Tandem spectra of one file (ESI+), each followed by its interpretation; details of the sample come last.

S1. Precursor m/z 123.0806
123.081: 100 <precursor>
79.018: 89 <C5H3O+ loss of C3H8>
88.023: 46
82.065: 36
95.086: 33 <C7H11+ loss of CO>
70.013: 30
56.965: 29
67.055: 26 <C5H7+ loss of C3H4O>
81.070: 18 <C6H9+ loss of C2H2O>
100.024: 16
93.070: 9 <C7H9+ loss of CH2O>
79.054: 9 <C6H7+ loss of C2H4O>
95.049: 8 <C6H7O+ loss of C2H4>
96.044: 6
83.061: 5
84.045: 5
82.014: 4
81.015: 4
Annotation: Likely formula C8H10O ([M+H]+, ion C8H11O+). It comes off at 2.8 min.

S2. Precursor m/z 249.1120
249.112: 100 <precursor>
59.050: 56 <C3H7O+ loss of C11H10O3>
159.080: 31 <C11H11O+ loss of C3H6O3>
131.086: 19 <C10H11+ loss of C4H6O4>
187.076: 16 <C12H11O2+ loss of C2H6O2>
189.092: 11 <C12H13O2+ loss of C2H4O2>
148.112: 11
161.096: 10 <C11H13O+ loss of C3H4O3>
94.041: 9 <C6H6O+•>
129.070: 8 <C10H9+ loss of C4H8O4>
204.079: 8 <C12H12O3+•>
109.065: 8 <C7H9O+ loss of C7H8O3>
117.091: 8 <C6H13O2+ loss of C8H4O2>
133.101: 7 <C10H13+ loss of C4H4O4>
93.070: 7 <C7H9+ loss of C7H8O4>
99.044: 6 <C5H7O2+ loss of C9H10O2>
123.081: 6 <C8H11O+ loss of C6H6O3>
231.102: 6 <C14H15O3+ loss of H2O>
Annotation: Ion formula C14H17O4+; adduct and structure open. It comes off at 2.8 min.

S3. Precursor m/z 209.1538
123.081: 100 <C8H11O+ loss of C5H10O>
151.112: 83 <C10H15O+ loss of C3H6O>
109.101: 46 <C8H13+ loss of C5H8O2>
99.044: 41 <C5H7O2+ loss of C8H14>
133.101: 38 <C10H13+ loss of C3H8O2>
71.049: 34 <C4H7O+ loss of C9H14O>
209.154: 31 <precursor>
93.070: 22 <C7H9+ loss of C6H12O2>
107.086: 21 <C8H11+ loss of C5H10O2>
191.143: 20 <C13H19O+ loss of H2O>
149.133: 19 <C11H17+ loss of C2H4O2>
85.065: 18 <C5H9O+ loss of C8H12O>
121.101: 17 <C9H13+ loss of C4H8O2>
173.133: 17 <C13H17+ loss of 2 H2O>
95.086: 17 <C7H11+ loss of C6H10O2>
99.080: 16 <C6H11O+ loss of C7H10O>
109.065: 16 <C7H9O+ loss of C6H12O>
135.081: 15 <C9H11O+ loss of C4H10O>
Annotation: Ion formula C13H21O2+; adduct and structure open. It comes off at 2.9 min.

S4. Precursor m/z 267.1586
209.117: 100 <C12H17O3+ loss of C3H6O>
166.123: 43
250.143: 42
267.158: 36 <precursor>
149.096: 30 <C10H13O+ loss of C5H10O3>
167.107: 25 <C10H15O2+ loss of C5H8O2>
154.123: 25
249.148: 23 <C15H21O3+ loss of H2O>
191.107: 19 <C12H15O2+ loss of C3H8O2>
99.044: 18 <C5H7O2+ loss of C10H16O2>
123.081: 17 <C8H11O+ loss of C7H12O3>
107.086: 17 <C8H11+ loss of C7H12O4>
101.060: 16 <C5H9O2+ loss of C10H14O2>
231.138: 15 <C15H19O2+ loss of 2 H2O>
121.101: 14 <C9H13+ loss of C6H10O4>
189.128: 14 <C13H17O+ loss of C2H6O3>
210.121: 13
109.065: 12 <C7H9O+ loss of C8H14O3>
Annotation: Ion formula C15H23O4+; adduct and structure open. It comes off at 3.0 min.

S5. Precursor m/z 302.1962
267.159: 100 <C15H23O4+ loss of H2O + NH3>
209.117: 73 <C12H17O3+ loss of C3H11NO2>
180.102: 42
249.148: 24 <C15H21O3+ loss of 2 H2O + NH3>
268.162: 18
167.107: 14 <C10H15O2+ loss of C5H13NO3>
97.065: 14 <C6H9O+>
99.044: 12 <C5H7O2+>
251.164: 10
210.121: 9
124.076: 9
121.101: 8 <C9H13+ loss of C6H15NO5>
101.060: 8 <C5H9O2+>
123.081: 7 <C8H11O+ loss of C7H17NO4>
191.107: 7 <C12H15O2+ loss of C3H13NO3>
149.096: 7 <C10H13O+ loss of C5H15NO4>
231.138: 7 <C15H19O2+ loss of H9NO3>
95.086: 7 <C7H11+>
Annotation: Likely formula C15H24O5 ([M+NH4]+, ion C15H28NO5+). It comes off at 3.0 min.

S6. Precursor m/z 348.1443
295.096: 100 <C18H15O4+ loss of 2 H2O + NH3>
277.086: 31 <C18H13O3+ loss of H9NO3>
149.060: 25 <C9H9O2+ loss of C9H13NO4>
147.044: 24 <C9H7O2+>
296.100: 21
123.044: 14 <C7H7O2+>
313.107: 13 <C18H17O5+ loss of H2O + NH3>
253.086: 13 <C16H13O3+ loss of C2H9NO3>
278.089: 7
121.028: 5 <C7H5O2+>
267.101: 4 <C17H15O3+ loss of CH7NO3>
165.055: 4
211.076: 4
314.110: 3
148.048: 3
249.091: 3
150.063: 2
254.089: 2
Annotation: Likely formula C18H18O6 ([M+NH4]+, ion C18H22NO6+). It comes off at 3.0 min.
Chance of each structure for C18H18O6 [M+NH4]+: O=C(O)CCc1ccc(Oc2cc(CCC(=O)O)ccc2O)cc1: 9%; O=C(O)CCc1ccc(O)c(-c2cc(CCC(=O)O)ccc2O)c1: 8%; O=C(O)CC(c1cccc(O)c1)C(CC(=O)O)c1cccc(O)c1 (in silico): 3%; something else: 80%

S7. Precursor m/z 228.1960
95.086: 100 <C7H11+ loss of C6H15NO2>
175.148: 69 <C13H19+ loss of 2 H2O + NH3>
109.101: 65 <C8H13+ loss of C5H13NO2>
81.070: 48 <C6H9+ loss of C7H17NO2>
83.086: 42 <C6H11+ loss of C7H15NO2>
67.055: 34 <C5H7+ loss of C8H19NO2>
97.101: 30 <C7H13+ loss of C6H13NO2>
133.101: 29 <C10H13+ loss of C3H13NO2>
55.055: 24 <C4H7+ loss of C9H19NO2>
193.159: 24 <C13H21O+ loss of H2O + NH3>
119.086: 19 <C9H11+ loss of C4H15NO2>
69.070: 18 <C5H9+ loss of C8H17NO2>
93.070: 15 <C7H9+ loss of C6H17NO2>
147.117: 13 <C11H15+ loss of C2H11NO2>
123.081: 12 <C8H11O+ loss of C5H15NO>
149.060: 12
107.086: 11 <C8H11+ loss of C5H15NO2>
105.070: 11 <C8H9+ loss of C5H17NO2>
Annotation: Ion formula C13H26NO2+; adduct and structure open. Likely class: Fatty Acyls. It comes off at 4.0 min.

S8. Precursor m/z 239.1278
163.075: 100 <C10H11O2+ loss of C3H8O2>
105.034: 88 <C7H5O+ loss of C6H14O3>
59.050: 54 <C3H7O+ loss of C10H12O3>
164.079: 9
123.081: 7 <C8H11O+ loss of C5H8O3>
89.060: 7 <C4H9O2+ loss of C9H10O2>
106.037: 6
133.086: 5 <C6H13O3+ loss of C7H6O>
69.070: 5 <C5H9+ loss of C8H10O4>
95.086: 5 <C7H11+ loss of C6H8O4>
100.112: 4
97.101: 4 <C7H13+ loss of C6H6O4>
198.222: 4
57.034: 4
117.091: 4
91.888: 4
81.070: 4
99.044: 4
Annotation: Likely formula C13H18O4 ([M+H]+, ion C13H19O4+). Likely class: Benzene and substituted derivatives. It comes off at 4.1 min.
Chance of each structure for C13H18O4 [M+H]+: 1-(2-hydroxypropoxy)propan-2-yl benzoate, CC(O)COCC(C)OC(=O)c1ccccc1: 10%; something else: 90%

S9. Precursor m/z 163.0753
105.034: 100 <C7H5O+ loss of C3H6O>
163.075: 25 <precursor>
139.982: 15
140.030: 14
100.024: 11
106.037: 7
57.070: 6
113.964: 6
89.060: 6
107.086: 5 <C8H11+ loss of C2O2>
55.055: 5 <C4H7+ loss of C6H4O2>
80.945: 4
85.028: 4
116.966: 4
62.982: 3
122.096: 3
118.035: 3
55.056: 2
Annotation: Ion formula C10H11O2+; adduct and structure open. It comes off at 4.3 min.
Chance of each structure for C10H10O2 [M+H]+: Allyl benzoate, C=CCOC(=O)c1ccccc1: 30%; Benzoylacetone, CC(=O)CC(=O)c1ccccc1: 4%; something else: 66%

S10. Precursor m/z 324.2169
154.123: 100 <C9H16NO+ loss of C9H14O3>
306.207: 62 <C18H28NO3+ loss of H2O>
166.122: 31 <C10H16NO+ loss of C8H14O3>
289.180: 21 <C18H25O3+ loss of H2O + NH3>
135.081: 18 <C9H11O+ loss of C9H19NO3>
208.134: 16 <C12H18NO2+ loss of C6H12O2>
99.044: 16 <C5H7O2+>
153.091: 16 <C9H13O2+ loss of C9H17NO2>
307.191: 16 <C18H27O4+ loss of NH3>
123.081: 16 <C8H11O+>
81.070: 15 <C6H9+>
91.889: 15
324.218: 15 <precursor>
107.086: 14 <C8H11+>
71.086: 14 <C5H11+>
95.086: 14 <C7H11+>
288.196: 12 <C18H26NO2+ loss of 2 H2O>
125.097: 11 <C8H13O+ loss of C10H17NO3>
Annotation: Ion formula C18H30NO4+; adduct and structure open. It comes off at 4.3 min.

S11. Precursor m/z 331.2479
149.060: 100 <C9H9O2+ loss of C9H26O3>
189.112: 87 <C9H17O4+ loss of C9H18O>
125.096: 77 <C8H13O+>
165.055: 64
171.102: 49 <C9H15O3+ loss of C9H20O2>
97.101: 49 <C7H13+>
143.107: 46 <C8H15O2+ loss of C10H20O3>
95.085: 31 <C7H11+>
107.086: 28 <C8H11+>
81.070: 27 <C6H9+>
153.091: 22 <C9H13O2+ loss of C9H22O3>
121.101: 22 <C9H13+>
83.086: 21 <C6H11+>
121.029: 21 <C7H5O2+>
177.164: 21 <C13H21+ loss of C5H14O5>
277.217: 21 <C18H29O2+ loss of 3 H2O>
251.200: 19 <C16H27O2+ loss of C2H8O3>
279.232: 19
Annotation: Likely formula C18H34O5 ([M+H]+, ion C18H35O5+). It comes off at 4.4 min.

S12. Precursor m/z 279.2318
81.070: 100 <C6H9+ loss of C12H22O2>
95.086: 97 <C7H11+ loss of C11H20O2>
67.055: 72 <C5H7+>
109.101: 47 <C8H13+ loss of C10H18O2>
279.232: 38 <precursor>
121.101: 21 <C9H13+ loss of C9H18O2>
123.117: 20 <C9H15+ loss of C9H16O2>
135.117: 19 <C10H15+ loss of C8H16O2>
107.086: 18 <C8H11+ loss of C10H20O2>
57.070: 18 <C4H9+>
80.948: 16
93.070: 16 <C7H9+ loss of C11H22O2>
137.133: 14 <C10H17+ loss of C8H14O2>
219.057: 13
133.102: 12 <C10H13+ loss of C8H18O2>
69.070: 12 <C5H9+>
83.086: 12 <C6H11+ loss of C12H20O2>
149.023: 10
Annotation: Ion formula C18H31O2+; adduct and structure open. Likely class: Fatty Acyls. It comes off at 4.4 min.

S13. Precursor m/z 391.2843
149.023: 100 <C8H5O3+>
355.263: 75 <C24H35O2+ loss of 2 H2O>
327.268: 56 <C23H35O+ loss of CH2O2 + H2O>
309.258: 45 <C23H33+ loss of CH6O4>
373.274: 41 <C24H37O3+ loss of H2O>
337.253: 31 <C24H33O+ loss of 3 H2O>
147.117: 22 <C11H15+>
161.132: 22 <C12H17+>
215.179: 22 <C16H23+ loss of C8H16O4>
356.266: 22
328.272: 16
107.086: 15 <C8H11+>
121.101: 15 <C9H13+>
201.164: 14 <C15H21+ loss of C9H18O4>
71.086: 13 <C5H11+>
145.101: 13 <C11H13+>
310.261: 13
319.242: 12 <C24H31+ loss of H8O4>
Annotation: Ion formula C24H39O4+; adduct and structure open. Likely class: Steroids and steroid derivatives. It comes off at 4.5 min.

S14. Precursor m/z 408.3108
309.257: 100 <C23H33+ loss of CH9NO4>
373.273: 75 <C24H37O3+ loss of H2O + NH3>
355.263: 75 <C24H35O2+ loss of 2 H2O + NH3>
145.101: 36 <C11H13+>
310.261: 28
337.252: 26 <C24H33O+ loss of H9NO3>
374.277: 22
356.266: 21
391.284: 20 <C24H39O4+ loss of NH3>
149.133: 13 <C11H17+>
215.179: 10 <C16H23+ loss of C8H19NO4>
319.242: 7
201.164: 7 <C15H21+>
338.256: 7
147.117: 7 <C11H15+>
199.148: 6 <C15H19+>
213.164: 6 <C16H21+ loss of C8H21NO4>
109.101: 6 <C8H13+>
Annotation: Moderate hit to 12-Ketolithocholic acid, CC(CCC(=O)O)C1CCC2C3CCC4CC(O)CCC4(C)C3CC(=O)C12C; C24H38O4 as [M+NH4]+. The formula is firmer than the structure. Belongs to Lipids and lipid-like molecules / Steroids and steroid derivatives. It comes off at 4.7 min.

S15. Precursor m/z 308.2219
192.139: 100 <C12H18NO+ loss of C6H12O2>
290.211: 52 <C18H28NO2+ loss of H2O>
164.107: 35 <C10H14NO+ loss of C8H16O2>
71.086: 35 <C5H11+>
308.222: 24 <precursor>
90.977: 22
99.081: 20 <C6H11O+>
57.070: 12 <C4H9+>
125.096: 12 <C8H13O+ loss of C10H17NO2>
83.086: 11 <C6H11+>
107.086: 11 <C8H11+>
193.142: 10
85.101: 9 <C6H13+>
79.054: 8 <C6H7+>
97.101: 7 <C7H13+>
151.097: 7
89.060: 7
80.050: 6 <C5H6N+>
Annotation: Ion formula C18H30NO3+; adduct and structure open. It comes off at 5.2 min.

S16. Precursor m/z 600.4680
89.060: 100 <C4H9O2+>
133.086: 56 <C6H13O3+>
57.070: 46 <C4H9+>
71.086: 31 <C5H11+>
85.101: 30 <C6H13+>
177.112: 13 <C8H17O4+>
87.044: 12 <C4H7O2+>
117.091: 7 <C6H13O2+>
90.063: 7
83.086: 6 <C6H11+>
69.070: 6 <C5H9+>
111.117: 6 <C8H15+>
97.101: 5 <C7H13+>
73.065: 5 <C4H9O+>
102.068: 5
73.029: 5
134.090: 4
99.117: 4 <C7H15+>
Annotation: Neutral formula C30H62O10 ([M+NH4]+); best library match Polidocanol, SMILES CCCCCCCCCCCCOCCOCCOCCOCCOCCOCCOCCOCCOCCO. Branching and double-bond position are not determined by this spectrum. (Organic oxygen compounds / Organooxygen compounds). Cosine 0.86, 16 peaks. It comes off at 5.6 min.

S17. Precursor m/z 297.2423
169.122: 100 <C10H17O2+ loss of C8H16O>
81.070: 58 <C6H9+>
95.086: 49 <C7H11+>
109.101: 45 <C8H13+ loss of C10H20O3>
67.055: 35 <C5H7+>
279.232: 31 <C18H31O2+ loss of H2O>
57.070: 30 <C4H9+>
123.117: 25 <C9H15+ loss of C9H18O3>
135.117: 12 <C10H15+ loss of C8H18O3>
170.126: 11
83.086: 10 <C6H11+>
127.112: 10 <C8H15O+ loss of C10H18O2>
69.070: 10 <C5H9+>
121.101: 9 <C9H13+ loss of C9H20O3>
93.070: 8 <C7H9+>
137.133: 8 <C10H17+ loss of C8H16O3>
107.086: 7 <C8H11+ loss of C10H22O3>
153.127: 6 <C10H17O+ loss of C8H16O2>
Annotation: Ion formula C18H33O3+; adduct and structure open. It comes off at 5.8 min.

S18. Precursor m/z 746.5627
89.060: 100 <C4H9O2+>
133.086: 48 <C6H13O3+>
57.070: 46 <C4H9+>
71.086: 44 <C5H11+>
85.101: 24 <C6H13+>
87.044: 12 <C4H7O2+>
177.112: 12 <C8H17O4+>
117.091: 9 <C6H13O2+>
73.065: 8 <C4H9O+>
69.070: 5 <C5H9+>
131.071: 3
90.063: 3
99.117: 3
97.101: 3
134.089: 3
72.089: 3
111.117: 3
58.074: 2
Annotation: Likely formula C37H76O13 ([M+NH4]+, ion C37H80NO13+). Likely class: Organooxygen compounds. It comes off at 5.8 min.
Chance of each structure for C37H76O13 [M+NH4]+: CCCCCCCCCCCCCOCCOCCOCCOCCOCCOCCOCCOCCOCCOCCOCCOCCO: 30%; CC(C)CCCCCCCCCCOCCOCCOCCOCCOCCOCCOCCOCCOCCOCCOCCOCCO: 6%; something else: 64%

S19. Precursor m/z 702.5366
89.060: 100 <C4H9O2+>
133.086: 54 <C6H13O3+>
57.070: 41 <C4H9+>
71.086: 38 <C5H11+>
85.101: 24 <C6H13+>
87.044: 11 <C4H7O2+>
177.112: 9 <C8H17O4+>
117.091: 8 <C6H13O2+>
69.070: 6 <C5H9+>
73.065: 6 <C4H9O+>
97.101: 4
134.090: 4
90.063: 3
131.071: 3
111.117: 3
113.133: 3
221.138: 3
99.117: 2
Annotation: Likely formula C35H72O12 ([M+NH4]+, ion C35H76NO12+). Likely class: Organooxygen compounds. It comes off at 5.8 min.
Chance of each structure for C35H72O12 [M+NH4]+: CCCCCCCCCCCCCOCCOCCOCCOCCOCCOCCOCCOCCOCCOCCOCCO: 30%; CC(C)CCCCCCCCCCOCCOCCOCCOCCOCCOCCOCCOCCOCCOCCOCCO: 8%; something else: 62%

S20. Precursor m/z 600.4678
89.060: 100 <C4H9O2+>
133.086: 59 <C6H13O3+>
177.112: 16 <C8H17O4+>
57.070: 14 <C4H9+>
71.086: 10 <C5H11+>
87.044: 8
117.091: 6 <C6H13O2+>
91.888: 6
85.101: 6 <C6H13+>
90.063: 5
73.029: 4
73.065: 4 <C4H9O+>
112.116: 4
191.932: 4
80.055: 3
182.203: 3
402.684: 3
370.303: 3
Annotation: Level 2: Polidocanol | C30H62O10 | [M+NH4]+ | CCCCCCCCCCCCOCCOCCOCCOCCOCCOCCOCCOCCOCCO Chain isomers are possible. Class: Organooxygen compounds. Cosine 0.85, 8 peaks. It comes off at 6.0 min.
